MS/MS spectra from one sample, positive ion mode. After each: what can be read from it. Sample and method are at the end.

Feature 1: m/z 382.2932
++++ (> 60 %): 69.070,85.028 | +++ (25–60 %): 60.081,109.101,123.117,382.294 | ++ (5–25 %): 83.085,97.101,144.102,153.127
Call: Lipid: CAR 15:2 (C22H39NO4, [M+H]+). Retention time: 339 s.
Peak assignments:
  382.294 precursor
  153.127 C10H17O+
  144.102 C7H14NO2+
  123.117 C9H15+
  109.101 C8H13+
  97.101 C7H13+
  85.028 C4H5O2+
  83.085 C6H11+
  69.070 C5H9+
  60.081 C3H10N+

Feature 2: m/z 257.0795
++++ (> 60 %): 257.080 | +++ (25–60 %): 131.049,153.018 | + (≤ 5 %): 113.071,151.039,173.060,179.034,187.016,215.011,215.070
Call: Level 2: Pinocembrin | C15H12O4 | [M+H]+ | O=C1CC(c2ccccc2)Oc2cc(O)cc(O)c21 Isomers are not excluded. Compound class: Phenylpropanoids and polyketides > Flavonoids. Retention time: 343 s.
Peak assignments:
  257.080 precursor
  215.070 C13H11O3+ (loss of C2H2O)
  179.034 C9H7O4+ (loss of C6H6)
  173.060 C11H9O2+ (loss of C4H4O2)
  153.018 C7H5O4+
  151.039 C8H7O3+
  131.049 C9H7O+

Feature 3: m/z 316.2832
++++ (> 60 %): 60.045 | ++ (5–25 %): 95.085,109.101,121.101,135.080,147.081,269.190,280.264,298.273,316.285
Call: Likely formula C18H37NO3 ([M+H]+, ion C18H38NO3+). (p = 0.91). Retention time: 344 s.
Peak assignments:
  316.285 precursor
  298.273 C18H36NO2+ (loss of H2O)
  280.264 C18H34NO+ (loss of 2 H2O)
  135.080 C9H11O+
  121.101 C9H13+
  109.101 C8H13+
  95.085 C7H11+
  60.045 C2H6NO+
Chance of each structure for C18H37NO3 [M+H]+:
  Prosopine, CC(O)CCCCCCCCCCC1CCC(O)C(CO)N1: 22%
  none of these: 78%

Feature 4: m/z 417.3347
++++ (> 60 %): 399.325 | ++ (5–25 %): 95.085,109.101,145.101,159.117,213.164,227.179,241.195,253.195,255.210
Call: Ion formula C27H45O3+; adduct and structure open. Class: Steroids and steroid derivatives. (p = 1.00). Retention time: 347 s.
Peak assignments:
  399.325 C27H43O2+ (loss of H2O)
  255.210 C19H27+
  241.195 C18H25+
  227.179 C17H23+
  213.164 C16H21+
  159.117 C12H15+
  145.101 C11H13+
  109.101 C8H13+
  95.085 C7H11+

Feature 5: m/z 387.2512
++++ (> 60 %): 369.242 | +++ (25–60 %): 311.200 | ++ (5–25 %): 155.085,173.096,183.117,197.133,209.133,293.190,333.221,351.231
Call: Ion formula C24H35O4+; adduct and structure open. Class: Steroids and steroid derivatives. (p = 1.00). Retention time: 347 s.
Peak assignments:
  369.242 C24H33O3+ (loss of H2O)
  351.231 C24H31O2+ (loss of 2 H2O)
  333.221 C24H29O+ (loss of 3 H2O)
  311.200 C21H27O2+ (loss of C3H8O2)
  293.190 C21H25O+ (loss of C3H10O3)
  209.133 C16H17+
  197.133 C15H17+
  183.117 C14H15+
  173.096 C12H13O+
  155.085 C12H11+
Chance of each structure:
  12alpha-hydroxy-3-oxochola-4,6-dien-24-oate, CC(CCC(=O)O)C1CCC2C3C=CC4=CC(=O)CCC4(C)C3CC(O)C12C as [M+H]+: 30%
  7alpha,12alpha-dihydroxy-3-oxochol-4-en-24-oate, CC(CCC(=O)O)C1CCC2C3C(O)CC4=CC(=O)CCC4(C)C3CC(O)C12C as [M+H-H2O]+: 5%
  none of these: 65%

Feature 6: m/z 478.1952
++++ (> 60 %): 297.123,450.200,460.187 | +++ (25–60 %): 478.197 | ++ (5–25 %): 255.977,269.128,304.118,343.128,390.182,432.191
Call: Ion formula C26H28N3O6+; adduct and structure open. (p = 0.99). Retention time: 348 s.
Peak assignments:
  478.197 precursor
  460.187 C26H26N3O5+ (loss of H2O)
  432.191 C25H26N3O4+ (loss of CH2O2)
  390.182 C23H24N3O3+ (loss of C3H4O3)
  343.128 C18H19N2O5+
  304.118 C16H18NO5+
  297.123 C17H17N2O3+
  269.128 C16H17N2O2+

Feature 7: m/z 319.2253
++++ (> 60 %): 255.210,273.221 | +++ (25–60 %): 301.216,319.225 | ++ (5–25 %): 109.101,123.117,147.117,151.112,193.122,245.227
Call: Likely formula C20H30O3 ([M+H]+, ion C20H31O3+). Class: Prenol lipids. (p = 0.80). Retention time: 354 s.
Peak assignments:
  319.225 precursor
  301.216 C20H29O2+ (loss of H2O)
  273.221 C19H29O+ (loss of CH2O2)
  255.210 C19H27+ (loss of CH2O2 + H2O)
  245.227 C18H29+ (loss of C2H2O3)
  193.122 C12H17O2+
  151.112 C10H15O+
  147.117 C11H15+
  123.117 C9H15+
  109.101 C8H13+
Chance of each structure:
  Isosteviol, CC12CCC3C(CCC4C(C)(C(=O)O)CCCC34C)(CC1=O)C2 as [M+H]+: 12%
  Steviol, C=C1CC23CCC4C(C)(C(=O)O)CCCC4(C)C2CCC1(O)C3 as [M+H]+: 9%
  C=C1CCC2C(C)(C(=O)O)CCCC2(C)C1CCC(=CCO)CO as [M+H-H2O]+: 7%
  CC(C)C1=CC2(O)CCC3C(C)(C)CCCC34C(=O)OC24CC1 as [M+H]+: 5%
  none of these: 67%

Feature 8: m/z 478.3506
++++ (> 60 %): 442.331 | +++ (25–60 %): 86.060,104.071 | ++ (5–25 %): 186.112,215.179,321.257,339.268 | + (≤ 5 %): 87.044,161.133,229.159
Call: Likely formula C28H47NO5 ([M+H]+, ion C28H48NO5+). Class: Steroids and steroid derivatives. (p = 0.93). Retention time: 356 s.
Peak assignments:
  442.331 C28H44NO3+ (loss of 2 H2O)
  215.179 C16H23+
  186.112 C9H16NO3+
  104.071 C4H10NO2+
  87.044 C4H7O2+
  86.060 C4H8NO+
Chance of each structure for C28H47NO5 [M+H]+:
  CC(CCC(=O)NCCCC(=O)O)C1CCC2C3CCC4CC(O)CCC4(C)C3CC(O)C12C (in silico): 12%
  none of these: 88%

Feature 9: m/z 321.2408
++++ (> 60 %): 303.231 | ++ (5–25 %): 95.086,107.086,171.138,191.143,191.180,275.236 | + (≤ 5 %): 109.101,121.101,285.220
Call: Likely formula C20H32O3 ([M+H]+, ion C20H33O3+). (p = 0.91). Retention time: 357 s.
Peak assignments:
  303.231 C20H31O2+ (loss of H2O)
  285.220 C20H29O+ (loss of 2 H2O)
  275.236 C19H31O+ (loss of CH2O2)
  191.180 C14H23+
  191.143 C13H19O+
  171.138 C10H19O2+
  121.101 C9H13+
  109.101 C8H13+
  107.086 C8H11+
  95.086 C7H11+
Chance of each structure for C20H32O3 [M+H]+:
  6-Oxocativic acid, CC1=CC(=O)C2C(C)(C)CCCC2(C)C1CCC(C)CC(=O)O: 16%
  12,15-Epoxy-13,14-dimethyloctadeca-12,14,16-trienoic acid, CC=Cc1oc(CCCCCCCCCCC(=O)O)c(C)c1C: 8%
  none of these: 76%

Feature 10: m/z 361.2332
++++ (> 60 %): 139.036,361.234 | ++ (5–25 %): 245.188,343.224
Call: Likely formula C20H34O4 ([M+Na]+, ion C20H34NaO4+). (p = 0.99). Retention time: 360 s.
Peak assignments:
  361.234 precursor
  343.224 C20H32NaO3+ (loss of H2O)
  245.188 C15H26NaO+
  139.036 C5H8NaO3+

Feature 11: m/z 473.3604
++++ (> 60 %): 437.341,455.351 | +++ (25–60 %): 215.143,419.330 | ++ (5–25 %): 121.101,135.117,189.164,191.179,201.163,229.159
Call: Ion formula C30H49O4+; adduct and structure open. Class: Prenol lipids. (p = 1.00). Retention time: 360 s.
Peak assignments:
  455.351 C30H47O3+ (loss of H2O)
  437.341 C30H45O2+ (loss of 2 H2O)
  419.330 C30H43O+ (loss of 3 H2O)
  229.159 C16H21O+
  215.143 C15H19O+
  201.163 C15H21+
  191.179 C14H23+
  189.164 C14H21+
  135.117 C10H15+
  121.101 C9H13+

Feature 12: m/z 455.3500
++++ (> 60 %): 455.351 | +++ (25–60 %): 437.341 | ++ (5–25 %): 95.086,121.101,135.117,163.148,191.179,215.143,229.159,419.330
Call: Ion formula C30H47O3+; adduct and structure open. Class: Prenol lipids. (p = 1.00) Possibly an in-source product of scan 11. Retention time: 360 s.
Peak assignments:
  455.351 precursor
  437.341 C30H45O2+ (loss of H2O)
  419.330 C30H43O+ (loss of 2 H2O)
  229.159 C16H21O+
  215.143 C15H19O+
  191.179 C14H23+
  163.148 C12H19+
  135.117 C10H15+
  121.101 C9H13+
  95.086 C7H11+

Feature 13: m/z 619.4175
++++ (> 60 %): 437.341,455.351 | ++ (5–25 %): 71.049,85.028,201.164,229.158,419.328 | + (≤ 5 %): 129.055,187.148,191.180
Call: Likely formula C36H58O8 ([M+H]+, ion C36H59O8+). (p = 0.93). Retention time: 361 s.
Peak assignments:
  455.351 C30H47O3+
  437.341 C30H45O2+
  229.158 C16H21O+
  201.164 C15H21+
  191.180 C14H23+
  187.148 C14H19+
  129.055 C6H9O3+
  85.028 C4H5O2+
  71.049 C4H7O+

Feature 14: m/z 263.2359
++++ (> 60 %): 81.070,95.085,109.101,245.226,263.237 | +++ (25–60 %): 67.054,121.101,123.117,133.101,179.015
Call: Ion formula C18H31O+; adduct and structure open. Class: Fatty Acyls. (p = 1.00). Retention time: 362 s.
Peak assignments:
  263.237 precursor
  245.226 C18H29+ (loss of H2O)
  133.101 C10H13+
  123.117 C9H15+
  121.101 C9H13+
  109.101 C8H13+
  95.085 C7H11+
  81.070 C6H9+
  67.054 C5H7+

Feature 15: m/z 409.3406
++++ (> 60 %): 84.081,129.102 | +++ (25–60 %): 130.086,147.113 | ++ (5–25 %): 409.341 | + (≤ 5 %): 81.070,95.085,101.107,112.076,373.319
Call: Lipid FA 18:2 amide of lysine (C24H44N2O3, [M+H]+), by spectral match. Double-bond position and branching are not determined. Compound class: N-acyl amide. Retention time: 362 s.
Peak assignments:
  409.341 precursor
  147.113 C6H15N2O2+
  130.086 C6H12NO2+
  129.102 C6H13N2O+
  112.076 C6H10NO+
  101.107 C5H13N2+
  95.085 C7H11+
  84.081 C5H10N+
  81.070 C6H9+

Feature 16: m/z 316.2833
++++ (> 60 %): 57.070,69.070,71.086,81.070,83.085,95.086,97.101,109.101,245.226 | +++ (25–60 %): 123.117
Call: Ion formula C18H38NO3+; adduct and structure open. (p = 1.00). Retention time: 366 s.
Peak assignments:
  245.226 C18H29+ (loss of H9NO3)
  123.117 C9H15+
  109.101 C8H13+
  97.101 C7H13+
  95.086 C7H11+
  83.085 C6H11+
  81.070 C6H9+
  71.086 C5H11+
  69.070 C5H9+
  57.070 C4H9+

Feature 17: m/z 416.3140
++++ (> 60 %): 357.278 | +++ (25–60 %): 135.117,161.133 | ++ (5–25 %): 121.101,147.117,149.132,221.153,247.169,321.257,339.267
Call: Ion formula C26H42NO3+; adduct and structure open. Class: Steroids and steroid derivatives. (p = 0.96). Retention time: 367 s.
Peak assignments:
  357.278 C24H37O2+ (loss of C2H5NO)
  339.267 C24H35O+ (loss of C2H7NO2)
  321.257 C24H33+ (loss of C2H9NO3)
  247.169 C16H23O2+
  221.153 C14H21O2+
  161.133 C12H17+
  149.132 C11H17+
  147.117 C11H15+
  135.117 C10H15+
  121.101 C9H13+

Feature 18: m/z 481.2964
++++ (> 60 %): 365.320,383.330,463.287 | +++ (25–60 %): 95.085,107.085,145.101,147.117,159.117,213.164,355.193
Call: Likely formula C27H48O7S ([M+H-2H2O]+, ion C27H45O5S+). Class: Steroids and steroid derivatives. (p = 0.95). Retention time: 369 s.
Peak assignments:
  463.287 C27H43O4S+ (loss of H2O)
  383.330 C27H43O+ (loss of H2O4S)
  355.193 C19H31O4S+
  213.164 C16H21+
  159.117 C12H15+
  147.117 C11H15+
  145.101 C11H13+
  107.085 C8H11+
  95.085 C7H11+
Chance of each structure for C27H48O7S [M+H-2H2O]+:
  CC(CCCC(C)C1CCC2C3C(O)CC4CC(O)CCC4(C)C3CC(O)C12C)COS(=O)(=O)O (in silico): 10%
  none of these: 90%

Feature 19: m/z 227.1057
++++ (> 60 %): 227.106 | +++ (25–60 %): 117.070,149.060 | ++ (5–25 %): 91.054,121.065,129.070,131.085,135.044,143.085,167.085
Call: Ion formula C15H15O2+; adduct and structure open. Class: Stilbenes. (p = 1.00). Retention time: 371 s.
Peak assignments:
  227.106 precursor
  167.085 C13H11+ (loss of C2H4O2)
  149.060 C9H9O2+ (loss of C6H6)
  143.085 C11H11+ (loss of C4H4O2)
  135.044 C8H7O2+ (loss of C7H8)
  131.085 C10H11+ (loss of C5H4O2)
  129.070 C10H9+ (loss of C5H6O2)
  121.065 C8H9O+
  117.070 C9H9+
  91.054 C7H7+

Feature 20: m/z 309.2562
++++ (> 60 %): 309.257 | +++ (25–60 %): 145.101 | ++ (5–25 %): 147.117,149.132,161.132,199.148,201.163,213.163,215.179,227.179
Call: Ion formula C23H33+; adduct and structure open. May be an in-source fragment. (p = 0.98). Retention time: 372 s.
Peak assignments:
  309.257 precursor
  227.179 C17H23+ (loss of C6H10)
  215.179 C16H23+ (loss of C7H10)
  213.163 C16H21+ (loss of C7H12)
  201.163 C15H21+
  199.148 C15H19+
  161.132 C12H17+
  149.132 C11H17+
  147.117 C11H15+
  145.101 C11H13+

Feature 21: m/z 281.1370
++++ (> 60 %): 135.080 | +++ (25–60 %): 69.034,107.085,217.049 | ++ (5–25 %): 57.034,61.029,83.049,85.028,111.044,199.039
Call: Ion formula C15H21O5+; adduct and structure open. (p = 0.99). Retention time: 375 s.
Peak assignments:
  135.080 C9H11O+
  111.044 C6H7O2+
  107.085 C8H11+
  85.028 C4H5O2+
  83.049 C5H7O+
  69.034 C4H5O+
  61.029 C2H5O2+
  57.034 C3H5O+

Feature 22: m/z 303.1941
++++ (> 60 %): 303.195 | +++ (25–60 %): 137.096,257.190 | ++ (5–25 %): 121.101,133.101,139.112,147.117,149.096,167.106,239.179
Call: Ion formula C19H27O3+; adduct and structure open. Class: Prenol lipids. (p = 1.00). Retention time: 381 s.
Peak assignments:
  303.195 precursor
  257.190 C18H25O+ (loss of CH2O2)
  239.179 C18H23+ (loss of CH2O2 + H2O)
  167.106 C10H15O2+
  149.096 C10H13O+
  147.117 C11H15+
  139.112 C9H15O+
  137.096 C9H13O+
  133.101 C10H13+
  121.101 C9H13+

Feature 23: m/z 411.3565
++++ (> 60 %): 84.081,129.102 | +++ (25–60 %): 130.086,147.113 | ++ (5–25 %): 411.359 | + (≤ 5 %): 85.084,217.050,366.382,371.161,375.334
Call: Likely formula C24H46N2O3 ([M+H]+, ion C24H47N2O3+). Class: Carboxylic acids and derivatives. (p = 1.00). Retention time: 382 s.
Peak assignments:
  411.359 precursor
  147.113 C6H15N2O2+
  130.086 C6H12NO2+
  129.102 C6H13N2O+
  84.081 C5H10N+

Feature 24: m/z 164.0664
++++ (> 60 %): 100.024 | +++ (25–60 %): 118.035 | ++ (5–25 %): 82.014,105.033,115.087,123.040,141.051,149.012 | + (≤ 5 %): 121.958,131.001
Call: Unknown. Retention time: 383 s.

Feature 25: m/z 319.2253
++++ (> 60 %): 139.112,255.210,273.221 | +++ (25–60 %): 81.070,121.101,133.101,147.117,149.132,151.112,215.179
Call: Ion formula C20H31O3+; adduct and structure open. Class: Prenol lipids. (p = 1.00). Retention time: 385 s.
Peak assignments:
  273.221 C19H29O+ (loss of CH2O2)
  255.210 C19H27+ (loss of CH2O2 + H2O)
  215.179 C16H23+
  151.112 C10H15O+
  149.132 C11H17+
  147.117 C11H15+
  139.112 C9H15O+
  133.101 C10H13+
  121.101 C9H13+
  81.070 C6H9+

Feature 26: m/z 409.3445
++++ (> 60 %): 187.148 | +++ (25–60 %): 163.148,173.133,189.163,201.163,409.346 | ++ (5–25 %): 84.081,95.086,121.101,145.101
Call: Formula only (level 4): ion C29H45O+; adduct uncertain. Retention time: 387 s.
Peak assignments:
  409.346 precursor
  201.163 C15H21+
  189.163 C14H21+
  187.148 C14H19+
  173.133 C13H17+
  163.148 C12H19+
  145.101 C11H13+
  121.101 C9H13+
  95.086 C7H11+

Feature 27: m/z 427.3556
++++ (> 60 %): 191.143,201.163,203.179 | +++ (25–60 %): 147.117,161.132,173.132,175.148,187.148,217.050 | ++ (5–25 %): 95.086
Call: Ion formula C29H47O2+; adduct and structure open. (p = 0.97). Retention time: 387 s.
Peak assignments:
  203.179 C15H23+
  201.163 C15H21+
  191.143 C13H19O+
  187.148 C14H19+
  175.148 C13H19+
  173.132 C13H17+
  161.132 C12H17+
  147.117 C11H15+
  95.086 C7H11+
Chance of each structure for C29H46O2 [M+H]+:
  CC1(C)CCC23CCC4(C)C(CCC5C6(C)CCC(=O)C(C)(C)C6CCC54C)C2C1O3: 7%
  CC1(C)C=C2C(=CCC3(C)C2CCC2C4(C)CCC(O)C(C)(C)C4CCC23C)CC1O: 7%
  C=C(C)C1CCC2(C)C1CCC1(C)C2CCC2C3(C)CCC(O)C(=C)C3C(O)CC21C: 5%
  none of these: 81%

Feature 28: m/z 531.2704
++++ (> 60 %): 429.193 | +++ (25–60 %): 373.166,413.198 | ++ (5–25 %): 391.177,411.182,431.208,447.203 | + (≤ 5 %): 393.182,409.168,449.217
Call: No annotation. Retention time: 399 s.

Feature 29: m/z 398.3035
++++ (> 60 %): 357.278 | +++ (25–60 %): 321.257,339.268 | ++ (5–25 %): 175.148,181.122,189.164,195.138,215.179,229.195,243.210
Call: Best ion formula, uncertain: C26H40NO2+. (p = 0.65). Retention time: 400 s.
Peak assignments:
  357.278 C24H37O2+ (loss of C2H3N)
  339.268 C24H35O+ (loss of C2H5NO)
  321.257 C24H33+ (loss of C2H7NO2)
  243.210 C18H27+
  229.195 C17H25+
  215.179 C16H23+
  195.138 C12H19O2+
  189.164 C14H21+
  181.122 C11H17O2+
  175.148 C13H19+

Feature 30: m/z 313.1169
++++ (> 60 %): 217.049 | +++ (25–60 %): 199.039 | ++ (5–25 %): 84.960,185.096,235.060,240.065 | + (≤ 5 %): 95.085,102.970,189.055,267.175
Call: C17H17N2O4+ fits the precursor and fragments; [M+H]+ of C17H16N2O4. Structure not assigned. Retention time: 404 s.
Peak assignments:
  240.065 C14H10NO3+ (loss of C3H7NO)
  217.049 C12H9O4+ (loss of C5H8N2)
  199.039 C12H7O3+
  185.096 C13H13O+

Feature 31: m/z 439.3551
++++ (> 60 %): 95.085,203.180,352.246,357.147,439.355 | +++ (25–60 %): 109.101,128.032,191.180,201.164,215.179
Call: Ion formula C30H47O2+; adduct and structure open. Class: Prenol lipids. (p = 1.00). Retention time: 406 s.
Peak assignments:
  439.355 precursor
  215.179 C16H23+
  203.180 C15H23+
  201.164 C15H21+
  191.180 C14H23+
  109.101 C8H13+
  95.085 C7H11+

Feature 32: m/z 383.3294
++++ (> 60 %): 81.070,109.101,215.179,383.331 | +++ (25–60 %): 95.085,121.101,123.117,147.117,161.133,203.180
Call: Ion formula C27H43O+; adduct and structure open. Class: Steroids and steroid derivatives. (p = 1.00). Retention time: 406 s.
Peak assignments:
  383.331 precursor
  215.179 C16H23+
  203.180 C15H23+
  161.133 C12H17+
  147.117 C11H15+
  123.117 C9H15+
  121.101 C9H13+
  109.101 C8H13+
  95.085 C7H11+
  81.070 C6H9+

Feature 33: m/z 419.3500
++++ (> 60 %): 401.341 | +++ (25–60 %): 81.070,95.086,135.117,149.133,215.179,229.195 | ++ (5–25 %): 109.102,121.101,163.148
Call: Ion formula C27H47O3+; adduct and structure open. Class: Steroids and steroid derivatives. (p = 1.00). Retention time: 411 s.
Peak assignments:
  401.341 C27H45O2+ (loss of H2O)
  229.195 C17H25+
  215.179 C16H23+
  163.148 C12H19+
  149.133 C11H17+
  135.117 C10H15+
  121.101 C9H13+
  109.102 C8H13+
  95.086 C7H11+
  81.070 C6H9+

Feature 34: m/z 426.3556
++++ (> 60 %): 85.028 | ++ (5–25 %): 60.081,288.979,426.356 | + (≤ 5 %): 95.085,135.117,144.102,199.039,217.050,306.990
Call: Fragments are those of a acylcarnitine. Mass fits CAR 18:1, C25H47NO4, as [M+H]+. Retention time: 411 s.
Peak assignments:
  426.356 precursor
  85.028 C4H5O2+
  60.081 C3H10N+

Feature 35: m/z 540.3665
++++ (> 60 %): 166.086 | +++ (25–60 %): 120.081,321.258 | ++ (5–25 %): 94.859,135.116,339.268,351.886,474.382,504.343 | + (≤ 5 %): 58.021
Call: C33H49NO5, [M+H]+: Phenylalanine conjugated chenodeoxycholic acid or an isomer (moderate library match). CC(CCC(=O)NC(Cc1ccccc1)C(=O)O)C1CCC2C3C(O)CC4CC(O)CCC4(C)C3CCC12C Alternative with the same formula: Phe-DCA (CC(CCC(=O)NC(Cc1ccccc1)C(=O)O)C1CCC2C3CCC4CC(O)CCC4(C)C3CC(O)C12C). (Steroids and steroid derivatives). Retention time: 412 s.
Peak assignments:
  339.268 C24H35O+
  321.258 C24H33+
  166.086 C9H12NO2+
  135.116 C10H15+
  120.081 C8H10N+

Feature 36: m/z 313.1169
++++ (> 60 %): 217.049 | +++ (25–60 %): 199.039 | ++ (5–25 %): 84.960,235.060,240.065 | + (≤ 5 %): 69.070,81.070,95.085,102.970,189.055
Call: Ion C17H17N2O4+; neutral C17H16N2O4, RDBE 11; structure open. Retention time: 425 s.
Peak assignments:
  240.065 C14H10NO3+ (loss of C3H7NO)
  217.049 C12H9O4+ (loss of C5H8N2)
  199.039 C12H7O3+
  81.070 C6H9+

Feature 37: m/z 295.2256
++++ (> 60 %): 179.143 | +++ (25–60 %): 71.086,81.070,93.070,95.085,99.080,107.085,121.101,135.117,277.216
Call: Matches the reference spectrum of FA 18:3;O: C18H30O3, ion [M+H]+. Only the carbons, unsaturation and extra oxygens of the chain are known. Compound class: fatty acid. Retention time: 434 s.
Peak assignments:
  277.216 C18H29O2+ (loss of H2O)
  179.143 C12H19O+
  135.117 C10H15+
  121.101 C9H13+
  107.085 C8H11+
  99.080 C6H11O+
  95.085 C7H11+
  93.070 C7H9+
  81.070 C6H9+
  71.086 C5H11+

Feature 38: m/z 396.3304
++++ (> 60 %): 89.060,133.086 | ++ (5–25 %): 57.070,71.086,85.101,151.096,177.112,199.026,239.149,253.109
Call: Likely formula C20H42O6 ([M+NH4]+, ion C20H46NO6+). Class: Organooxygen compounds. (p = 0.95). Retention time: 436 s.
Peak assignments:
  239.149 C10H23O6+
  177.112 C8H17O4+
  151.096 C6H15O4+
  133.086 C6H13O3+
  89.060 C4H9O2+
  85.101 C6H13+
  71.086 C5H11+
  57.070 C4H9+
Chance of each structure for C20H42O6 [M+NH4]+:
  2-[2-[2-[2-(2-decoxyethoxy)ethoxy]ethoxy]ethoxy]ethanol, CCCCCCCCCCOCCOCCOCCOCCOCCO: 52%
  CCCCC(C)CCCCOCCOCCOCCOCCOCCO: 6%
  CCCCCCC(C)CCOCCOCCOCCOCCOCCO: 5%
  CC(C)CCCCCCCOCCOCCOCCOCCOCCO: 4%
  CCCCCC(C)CCCOCCOCCOCCOCCOCCO: 4%
  none of these: 29%

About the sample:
Sample origin: Nasua nasua
Acquired on: Q Exactive
Material: feces
Method: LC-MS/MS, Q Exactive, DDA
Extract: 50% methanol
Dataset: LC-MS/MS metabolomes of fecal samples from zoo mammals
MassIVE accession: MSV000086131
